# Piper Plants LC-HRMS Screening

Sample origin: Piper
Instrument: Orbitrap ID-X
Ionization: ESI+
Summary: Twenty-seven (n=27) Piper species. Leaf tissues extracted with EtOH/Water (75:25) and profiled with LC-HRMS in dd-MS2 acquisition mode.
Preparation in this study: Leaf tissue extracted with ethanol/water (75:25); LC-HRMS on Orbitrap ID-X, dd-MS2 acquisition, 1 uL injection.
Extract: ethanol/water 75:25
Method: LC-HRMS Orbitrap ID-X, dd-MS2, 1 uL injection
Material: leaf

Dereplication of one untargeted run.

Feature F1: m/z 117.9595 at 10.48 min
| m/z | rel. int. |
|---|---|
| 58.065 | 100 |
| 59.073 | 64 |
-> No annotation.

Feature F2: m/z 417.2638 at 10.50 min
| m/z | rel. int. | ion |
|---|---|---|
| 67.054 | 15 | C5H7+ |
| 69.070 | 4 | C5H9+ |
| 81.070 | 31 | C6H9+ |
| 89.867 | 3 |  |
| 93.070 | 4 | C7H9+ |
| 95.085 | 19 | C7H11+ |
| 107.085 | 4 | C8H11+ |
| 109.101 | 4 |  |
| 121.101 | 8 | C9H13+ |
| 135.044 | 5 | C8H7O2+ |
| 135.117 | 4 | C10H15+ |
| 145.028 | 6 | C9H5O2+ |
| 163.039 | 100 | C9H7O3+ |
| 181.049 | 4 |  |
-> The ion is C25H37O5+. Estimated probability 0.99.

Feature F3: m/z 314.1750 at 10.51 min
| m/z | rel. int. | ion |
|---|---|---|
| 69.070 | 7 | C5H9+ |
| 84.081 | 15 | C5H10N+ |
| 86.096 | 94 | C5H12N+ |
| 112.076 | 16 | C6H10NO+ |
| 129.070 | 13 | C10H9+ |
| 131.049 | 11 | C9H7O+ |
| 135.044 | 17 | C8H7O2+ |
| 140.107 | 8 | C8H14NO+ |
| 157.065 | 20 | C11H9O+ |
| 161.060 | 5 | C10H9O2+ |
| 173.060 | 7 | C11H9O2+ |
| 185.060 | 6 | C12H9O2+ |
| 187.075 | 100 | C12H11O2+ |
| 229.086 | 10 | C14H13O3+ (loss of C5H11N) |
-> The ion is C19H24NO3+. Class: Benzodioxoles. Estimated probability 0.95.

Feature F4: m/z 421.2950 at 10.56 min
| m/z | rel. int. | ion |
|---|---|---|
| 67.054 | 14 | C5H7+ |
| 69.070 | 19 | C5H9+ |
| 71.049 | 5 | C4H7O+ |
| 81.070 | 24 | C6H9+ |
| 83.085 | 13 | C6H11+ |
| 95.085 | 34 | C7H11+ |
| 97.101 | 12 | C7H13+ |
| 109.101 | 18 | C8H13+ |
| 123.117 | 9 | C9H15+ |
| 147.044 | 100 | C9H7O2+ |
| 152.071 | 11 |  |
| 155.009 | 4 |  |
| 165.055 | 14 | C9H9O3+ |
| 376.261 | 19 | C23H36O4+• |
-> The ion is C25H41O5+. Estimated probability 1.00.

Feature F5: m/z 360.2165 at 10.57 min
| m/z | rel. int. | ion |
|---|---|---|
| 69.070 | 15 | C5H9+ |
| 84.081 | 11 | C5H10N+ |
| 86.096 | 65 | C5H12N+ |
| 103.054 | 4 |  |
| 112.076 | 58 | C6H10NO+ |
| 131.049 | 19 | C9H7O+ |
| 135.044 | 100 | C8H7O2+ |
| 154.123 | 4 | C9H16NO+ |
| 161.060 | 13 | C10H9O2+ |
| 175.075 | 6 | C11H11O2+ |
| 185.096 | 4 |  |
| 215.107 | 6 | C14H15O2+ |
-> The ion is C21H30NO4+. Estimated probability 1.00.

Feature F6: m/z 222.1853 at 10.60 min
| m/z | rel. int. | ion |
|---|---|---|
| 55.054 | 50 | C4H7+ |
| 67.054 | 11 | C5H7+ |
| 70.065 | 16 | C4H8N+ |
| 72.081 | 47 | C4H10N+ |
| 81.070 | 3 |  |
| 98.060 | 100 | C5H8NO+ |
| 109.101 | 5 | C8H13+ |
-> The ion is C14H24NO+. Class: Pyrrolidines. Estimated probability 1.00.

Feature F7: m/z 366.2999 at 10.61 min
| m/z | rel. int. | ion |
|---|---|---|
| 67.054 | 9 | C5H7+ |
| 70.065 | 5 | C4H8N+ |
| 71.086 | 7 | C5H11+ |
| 72.081 | 100 | C4H10N+ |
| 79.055 | 7 | C6H7+ |
| 81.070 | 12 | C6H9+ |
| 85.102 | 7 | C6H13+ |
| 93.070 | 11 | C7H9+ |
| 95.086 | 13 | C7H11+ |
| 98.061 | 24 | C5H8NO+ |
| 107.086 | 5 | C8H11+ |
| 121.102 | 8 | C9H13+ |
| 135.118 | 9 |  |
| 147.118 | 5 |  |
-> C22H40NO3+; most likely C22H39NO3 as [M+H]+. No structure assigned. Estimated probability 0.95.

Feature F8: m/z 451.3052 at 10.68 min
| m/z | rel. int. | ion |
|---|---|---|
| 67.054 | 5 | C5H7+ |
| 69.070 | 6 | C5H9+ |
| 81.070 | 10 | C6H9+ |
| 83.085 | 6 | C6H11+ |
| 95.085 | 11 | C7H11+ |
| 97.101 | 4 | C7H13+ |
| 109.101 | 7 | C8H13+ |
| 123.117 | 3 |  |
| 145.028 | 16 | C9H5O2+ |
| 177.055 | 100 | C10H9O3+ |
| 195.065 | 7 | C10H11O4+ |
-> The ion is C26H43O6+. Class: Fatty Acyls. Estimated probability 0.99.

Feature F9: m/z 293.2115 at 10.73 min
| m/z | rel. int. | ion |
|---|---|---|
| 67.054 | 79 | C5H7+ |
| 69.070 | 70 | C5H9+ |
| 79.054 | 46 | C6H7+ |
| 81.070 | 100 | C6H9+ |
| 91.054 | 49 | C7H7+ |
| 93.070 | 84 | C7H9+ |
| 95.085 | 70 | C7H11+ |
| 105.070 | 79 | C8H9+ |
| 107.085 | 54 | C8H11+ |
| 109.065 | 41 | C7H9O+ |
| 119.085 | 58 | C9H11+ |
| 131.085 | 48 | C10H11+ |
| 133.101 | 63 | C10H13+ |
| 145.101 | 35 | C11H13+ |
-> The ion is C18H29O3+. May be an in-source fragment. Estimated probability 1.00.

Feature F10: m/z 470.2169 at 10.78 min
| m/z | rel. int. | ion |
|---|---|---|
| 70.065 | 37 | C4H8N+ |
| 98.060 | 100 | C5H8NO+ |
| 152.047 | 38 | C8H8O3+• |
| 165.055 | 22 | C9H9O3+ |
| 179.071 | 4 | C10H11O3+ |
| 205.050 | 8 | C11H9O4+ |
| 246.113 | 5 | C14H16NO3+ |
| 248.128 | 14 | C14H18NO3+ |
| 276.123 | 5 | C15H18NO4+ |
| 277.131 | 4 |  |
-> Formula only (level 4): C26H31NO7, [M+H]+.

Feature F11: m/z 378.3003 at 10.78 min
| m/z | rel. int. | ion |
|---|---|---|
| 67.054 | 8 | C5H7+ |
| 69.070 | 8 | C5H9+ |
| 79.054 | 7 | C6H7+ |
| 81.070 | 10 | C6H9+ |
| 84.081 | 10 | C5H10N+ |
| 86.097 | 100 | C5H12N+ |
| 93.070 | 12 | C7H9+ |
| 95.086 | 10 | C7H11+ |
| 105.070 | 7 | C8H9+ |
| 107.086 | 8 | C8H11+ |
| 112.076 | 19 | C6H10NO+ |
| 119.086 | 7 | C9H11+ |
| 121.102 | 6 | C9H13+ |
| 133.102 | 8 | C10H13+ |
-> The ion is C23H40NO3+. Estimated probability 0.99.

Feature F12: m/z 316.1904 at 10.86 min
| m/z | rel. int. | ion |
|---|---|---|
| 69.070 | 8 |  |
| 84.081 | 5 | C5H10N+ |
| 86.096 | 51 | C5H12N+ |
| 112.076 | 24 | C6H10NO+ |
| 135.044 | 100 | C8H7O2+ |
| 187.076 | 4 | C12H11O2+ |
| 194.154 | 5 | C12H20NO+ |
| 213.091 | 5 | C14H13O2+ |
-> C19H25NO3, [M+H]+: piperettine or an isomer (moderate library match). C1CCCN(C(=O)CCCCC=Cc2ccc3c(c2)OCO3)C1

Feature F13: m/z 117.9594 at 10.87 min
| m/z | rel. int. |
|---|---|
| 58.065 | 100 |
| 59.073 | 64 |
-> Not annotated.

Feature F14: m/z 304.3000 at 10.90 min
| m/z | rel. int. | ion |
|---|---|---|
| 58.065 | 40 | C3H8N+ |
| 91.054 | 100 | C7H7+ |
| 212.237 | 25 | C14H30N+ (loss of C7H8) |
| 304.301 | 5 | precursor |
-> The ion is C21H38N+. Class: Benzene and substituted derivatives. Estimated probability 1.00.

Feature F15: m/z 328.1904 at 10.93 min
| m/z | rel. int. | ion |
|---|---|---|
| 70.065 | 12 | C4H8N+ |
| 72.081 | 100 | C4H10N+ |
| 98.060 | 51 | C5H8NO+ |
| 117.070 | 6 | C9H9+ |
| 131.049 | 13 | C9H7O+ |
| 135.044 | 95 | C8H7O2+ |
| 140.107 | 35 | C8H14NO+ |
| 145.065 | 26 | C10H9O+ |
| 154.123 | 8 | C9H16NO+ |
| 161.060 | 29 | C10H9O2+ |
| 173.060 | 21 | C11H9O2+ |
| 175.075 | 81 | C11H11O2+ |
| 229.123 | 7 |  |
| 239.107 | 6 |  |
-> The ion is C20H26NO3+. Estimated probability 1.00.

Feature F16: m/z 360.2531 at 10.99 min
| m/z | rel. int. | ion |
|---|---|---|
| 69.070 | 21 | C5H9+ |
| 72.080 | 3 |  |
| 84.080 | 10 | C5H10N+ |
| 86.096 | 100 | C5H12N+ |
| 112.075 | 71 | C6H10NO+ |
| 123.044 | 16 | C7H7O2+ |
| 135.044 | 10 | C8H7O2+ |
| 149.060 | 3 |  |
| 163.075 | 3 |  |
| 360.254 | 5 | precursor |
-> C22H34NO3+; most likely C22H33NO3 as [M+H]+. No structure assigned. Estimated probability 0.94.
Ranked candidates for C22H33NO3 [M+H]+: 16% O=C(CCCCCCCCC=Cc1ccc(O)c(O)c1)N1CCCCC1 (in silico); 3% O=C(CCCCCCCCCc1ccc2c(c1)OCO2)N1CCCCC1 (in silico); 81% other

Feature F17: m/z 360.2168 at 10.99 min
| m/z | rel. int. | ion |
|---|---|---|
| 69.070 | 21 | C5H9+ |
| 72.080 | 4 |  |
| 84.081 | 8 |  |
| 86.096 | 100 |  |
| 112.075 | 76 |  |
| 123.044 | 14 | C7H7O2+ |
| 135.044 | 11 | C8H7O2+ |
-> Formula only (level 4): ion C21H30NO4+; adduct uncertain.

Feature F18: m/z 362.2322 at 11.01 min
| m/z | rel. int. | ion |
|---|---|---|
| 69.070 | 17 | C5H9+ |
| 84.081 | 14 | C5H10N+ |
| 86.096 | 86 | C5H12N+ |
| 98.096 | 13 | C6H12N+ |
| 112.075 | 73 | C6H10NO+ |
| 135.044 | 100 | C8H7O2+ |
| 154.122 | 3 |  |
| 222.185 | 6 | C14H24NO+ |
| 344.221 | 26 | C21H30NO3+ (loss of H2O) |
-> C21H32NO4+; most likely C21H31NO4 as [M+H]+. No structure assigned. Estimated probability 1.00.
Ranked candidates for C21H31NO4 [M+H]+: 6% O=C(CCCCCCC(O)Cc1ccc2c(c1)OCO2)N1CCCCC1 (in silico); 4% O=C(CCCCC(O)CCCc1ccc2c(c1)OCO2)N1CCCCC1 (in silico); 3% O=C(CCCCCCCC(O)c1ccc2c(c1)OCO2)N1CCCCC1 (in silico); 87% other

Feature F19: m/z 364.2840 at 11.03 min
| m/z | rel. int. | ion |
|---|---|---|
| 70.065 | 12 | C4H8N+ |
| 72.080 | 100 | C4H10N+ |
| 79.054 | 6 | C6H7+ |
| 86.096 | 12 | C5H12N+ |
| 91.054 | 5 | C7H7+ |
| 93.070 | 8 | C7H9+ |
| 95.085 | 5 | C7H11+ |
| 98.060 | 60 | C5H8NO+ |
| 105.069 | 7 | C8H9+ |
| 112.075 | 7 | C6H10NO+ |
| 119.085 | 7 | C9H11+ |
| 133.101 | 6 | C10H13+ |
| 135.044 | 8 | C8H7O2+ |
| 136.047 | 9 |  |
-> C22H38NO3+; most likely C22H37NO3 as [M+H]+. No structure assigned. Estimated probability 0.72.

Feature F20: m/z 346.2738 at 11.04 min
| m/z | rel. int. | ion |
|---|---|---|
| 67.054 | 11 | C5H7+ |
| 70.065 | 24 | C4H8N+ |
| 72.080 | 100 | C4H10N+ |
| 79.054 | 15 | C6H7+ |
| 81.070 | 10 | C6H9+ |
| 91.054 | 17 | C7H7+ |
| 93.070 | 14 | C7H9+ |
| 95.085 | 7 | C7H11+ |
| 98.060 | 97 | C5H8NO+ |
| 105.070 | 18 | C8H9+ |
| 107.085 | 10 | C8H11+ |
| 119.085 | 12 | C9H11+ |
| 131.085 | 7 | C10H11+ |
| 133.101 | 10 | C10H13+ |
-> C22H36NO2+; most likely C22H35NO2 as [M+H]+. No structure assigned. Estimated probability 0.75.

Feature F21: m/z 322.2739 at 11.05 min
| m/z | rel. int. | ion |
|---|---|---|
| 67.054 | 8 | C5H7+ |
| 70.065 | 20 | C4H8N+ |
| 72.080 | 100 | C4H10N+ |
| 81.070 | 8 | C6H9+ |
| 93.070 | 8 | C7H9+ |
| 95.085 | 14 | C7H11+ |
| 98.060 | 99 | C5H8NO+ |
| 107.086 | 4 | C8H11+ |
| 109.101 | 5 | C8H13+ |
| 121.100 | 4 | C9H13+ |
| 140.107 | 6 | C8H14NO+ |
| 149.133 | 5 | C11H17+ |
| 154.122 | 7 | C9H16NO+ |
| 304.263 | 9 | C20H34NO+ (loss of H2O) |
-> C20H36NO2+; most likely C20H35NO2 as [M+H]+. No structure assigned. Estimated probability 0.86.

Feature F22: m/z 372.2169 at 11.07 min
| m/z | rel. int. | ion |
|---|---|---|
| 70.065 | 34 | C4H8N+ |
| 72.081 | 100 | C4H10N+ |
| 84.080 | 9 | C5H10N+ |
| 95.085 | 6 | C7H11+ |
| 98.060 | 69 | C5H8NO+ |
| 123.044 | 30 | C7H7O2+ |
| 135.044 | 24 | C8H7O2+ |
| 138.092 | 5 | C8H12NO+ |
| 149.060 | 5 | C9H9O2+ |
| 151.039 | 39 | C8H7O3+ |
| 161.059 | 7 | C10H9O2+ |
| 163.075 | 7 | C10H11O2+ |
| 222.185 | 5 | C14H24NO+ |
| 250.216 | 8 |  |
-> The ion is C22H30NO4+. Estimated probability 1.00.

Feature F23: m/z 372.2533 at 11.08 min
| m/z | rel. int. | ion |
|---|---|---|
| 70.065 | 40 | C4H8N+ |
| 72.081 | 100 | C4H10N+ |
| 84.081 | 8 | C5H10N+ |
| 93.070 | 8 | C7H9+ |
| 98.060 | 81 | C5H8NO+ |
| 123.044 | 33 | C7H7O2+ |
| 131.050 | 5 |  |
| 135.044 | 40 | C8H7O2+ |
| 138.092 | 7 | C8H12NO+ |
| 149.060 | 10 | C9H9O2+ |
| 151.039 | 53 | C8H7O3+ |
| 163.076 | 9 | C10H11O2+ |
| 250.217 | 6 |  |
| 313.119 | 5 |  |
-> C23H34NO3+; most likely C23H33NO3 as [M+H]+. No structure assigned. Estimated probability 0.85.
Ranked candidates for C23H33NO3 [M+H]+: 8% O=C(C=CCCCCCCCCC=Cc1ccc(O)c(O)c1)N1CCCC1 (in silico); 4% O=C(CCCCCCCCCC=Cc1ccc2c(c1)OCO2)N1CCCC1 (in silico); 88% other

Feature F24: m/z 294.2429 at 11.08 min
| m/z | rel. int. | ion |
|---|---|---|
| 57.070 | 9 | C4H9+ |
| 67.054 | 6 | C5H7+ |
| 72.080 | 100 | C4H10N+ |
| 79.054 | 5 | C6H7+ |
| 81.070 | 11 | C6H9+ |
| 85.101 | 19 | C6H13+ |
| 93.069 | 6 | C7H9+ |
| 95.085 | 11 | C7H11+ |
| 98.060 | 5 | C5H8NO+ |
| 107.085 | 7 | C8H11+ |
| 113.096 | 5 | C7H13O+ |
| 121.101 | 8 | C9H13+ |
| 135.080 | 4 |  |
| 195.174 | 7 | C13H23O+ (loss of C5H9NO) |
-> C18H32NO2+; most likely C18H31NO2 as [M+H]+. No structure assigned. Estimated probability 0.72.

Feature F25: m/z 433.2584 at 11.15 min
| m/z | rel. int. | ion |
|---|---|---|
| 67.054 | 14 | C5H7+ |
| 79.054 | 4 |  |
| 81.070 | 13 | C6H9+ |
| 83.085 | 4 |  |
| 93.070 | 9 | C7H9+ |
| 95.085 | 22 | C7H11+ |
| 107.086 | 5 | C8H11+ |
| 109.101 | 8 | C8H13+ |
| 121.101 | 10 | C9H13+ |
| 135.116 | 11 | C10H15+ |
| 163.039 | 100 | C9H7O3+ |
| 181.050 | 8 | C9H9O4+ |
| 216.202 | 4 |  |
| 227.003 | 4 |  |
-> The ion is C25H37O6+. Estimated probability 0.97.

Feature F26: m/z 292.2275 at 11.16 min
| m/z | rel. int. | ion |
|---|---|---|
| 57.070 | 28 | C4H9+ |
| 70.065 | 10 | C4H8N+ |
| 72.081 | 100 | C4H10N+ |
| 81.070 | 16 | C6H9+ |
| 85.101 | 48 | C6H13+ |
| 95.049 | 10 | C6H7O+ |
| 95.085 | 11 | C7H11+ |
| 98.060 | 32 | C5H8NO+ |
| 107.049 | 22 | C7H7O+ |
| 109.065 | 11 | C7H9O+ |
| 113.096 | 12 | C7H13O+ |
| 133.065 | 9 | C9H9O+ |
| 165.055 | 9 |  |
| 180.138 | 13 | C11H18NO+ |
-> C18H30NO2+; most likely C18H29NO2 as [M+H]+. No structure assigned. Estimated probability 0.92.

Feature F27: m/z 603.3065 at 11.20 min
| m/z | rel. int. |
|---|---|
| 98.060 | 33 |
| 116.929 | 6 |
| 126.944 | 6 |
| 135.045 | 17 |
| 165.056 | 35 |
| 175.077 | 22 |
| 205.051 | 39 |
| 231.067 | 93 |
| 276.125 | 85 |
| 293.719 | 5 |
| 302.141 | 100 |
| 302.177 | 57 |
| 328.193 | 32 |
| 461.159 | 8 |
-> Unknown.

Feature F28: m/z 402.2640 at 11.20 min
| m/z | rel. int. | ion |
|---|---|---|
| 70.065 | 11 | C4H8N+ |
| 72.080 | 77 | C4H10N+ |
| 81.069 | 4 | C6H9+ |
| 84.080 | 73 | C5H10N+ |
| 98.060 | 64 | C5H8NO+ |
| 124.075 | 8 | C7H10NO+ |
| 126.091 | 3 |  |
| 135.044 | 100 | C8H7O2+ |
| 137.059 | 3 |  |
| 161.059 | 7 | C10H9O2+ |
| 163.075 | 4 |  |
| 175.075 | 12 | C11H11O2+ |
| 313.179 | 4 |  |
| 384.253 | 29 | C24H34NO3+ (loss of H2O) |
-> C24H36NO4+; most likely C24H35NO4 as [M+H]+. No structure assigned. Estimated probability 0.98.

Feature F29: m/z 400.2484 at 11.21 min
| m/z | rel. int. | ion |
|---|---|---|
| 70.065 | 4 |  |
| 72.081 | 100 | C4H10N+ |
| 95.085 | 8 | C7H11+ |
| 98.060 | 11 | C5H8NO+ |
| 135.044 | 42 | C8H7O2+ |
| 161.060 | 6 | C10H9O2+ |
| 175.075 | 6 | C11H11O2+ |
| 191.070 | 12 | C11H11O3+ |
| 400.253 | 3 |  |
-> C24H34NO4+; most likely C24H33NO4 as [M+H]+. No structure assigned. Class: Benzodioxoles. Estimated probability 0.93.

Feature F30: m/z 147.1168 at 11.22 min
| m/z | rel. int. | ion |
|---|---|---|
| 55.054 | 7 | C4H7+ (loss of C7H8) |
| 64.927 | 47 |  |
| 79.054 | 16 | C6H7+ (loss of C5H8) |
| 91.054 | 16 | C7H7+ (loss of C4H8) |
| 95.049 | 6 |  |
| 103.054 | 7 | C8H7+ (loss of C3H8) |
| 105.070 | 100 | C8H9+ (loss of C3H6) |
| 105.954 | 5 |  |
| 117.070 | 11 | C9H9+ (loss of C2H6) |
| 119.085 | 21 | C9H11+ (loss of C2H4) |
| 123.964 | 4 |  |
-> The ion is C11H15+. Estimated probability 0.98.
